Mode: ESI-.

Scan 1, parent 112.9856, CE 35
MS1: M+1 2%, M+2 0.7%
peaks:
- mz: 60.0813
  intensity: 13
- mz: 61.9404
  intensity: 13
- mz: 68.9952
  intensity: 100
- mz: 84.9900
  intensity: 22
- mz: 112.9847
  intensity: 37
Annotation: Likely formula C2HF3O2 ([M-H]-, ion C2F3O2-). Class: Carboxylic acids and derivatives. Retention time: 12.3 min.
Chance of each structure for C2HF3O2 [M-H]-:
  Trifluoroacetic acid, O=C(O)C(F)(F)F: 0.41
  2,2-difluoro-2-hydroxyacetyl fluoride, O=C(F)C(O)(F)F: 0.21
  something else: 0.38
Fragment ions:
  112.9847 = precursor
  84.9900 = CF3O-
  68.9952 = CF3-

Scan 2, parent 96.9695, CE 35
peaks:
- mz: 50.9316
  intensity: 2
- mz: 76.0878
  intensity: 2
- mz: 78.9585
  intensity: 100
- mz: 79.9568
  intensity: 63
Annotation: Composition H2O4P-; not identified further. Possibly formed in the source. Retention time: 12.4 min.
Fragment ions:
  78.9585 = O3P-

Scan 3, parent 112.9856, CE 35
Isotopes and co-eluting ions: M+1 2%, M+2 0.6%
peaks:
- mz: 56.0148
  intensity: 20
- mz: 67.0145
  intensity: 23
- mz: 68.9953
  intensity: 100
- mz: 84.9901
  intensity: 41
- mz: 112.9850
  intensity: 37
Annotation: Likely formula C2HF3O2 ([M-H]-, ion C2F3O2-). Retention time: 12.5 min.
Chance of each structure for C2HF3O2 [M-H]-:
  Trifluoroacetic acid, O=C(O)C(F)(F)F: 0.42
  2,2-difluoro-2-hydroxyacetyl fluoride, O=C(F)C(O)(F)F: 0.18
  something else: 0.40
Fragment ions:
  112.9850 = precursor
  84.9901 = CF3O-
  68.9953 = CF3-

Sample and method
Sample origin: Homo sapiens
MS platform: Thermo Fusion Tribrid Orbitrap
Treatment: after FMT-AID
Clinical group: ulcerative colitis
Material: colon biopsy
Sample metadata: factor: Post-FMT; chromatography: Reversed phase; ACQUITY UPLC CSH C18 (100 x 1 mm, 1.7 um); sample source: Biopsy
Study: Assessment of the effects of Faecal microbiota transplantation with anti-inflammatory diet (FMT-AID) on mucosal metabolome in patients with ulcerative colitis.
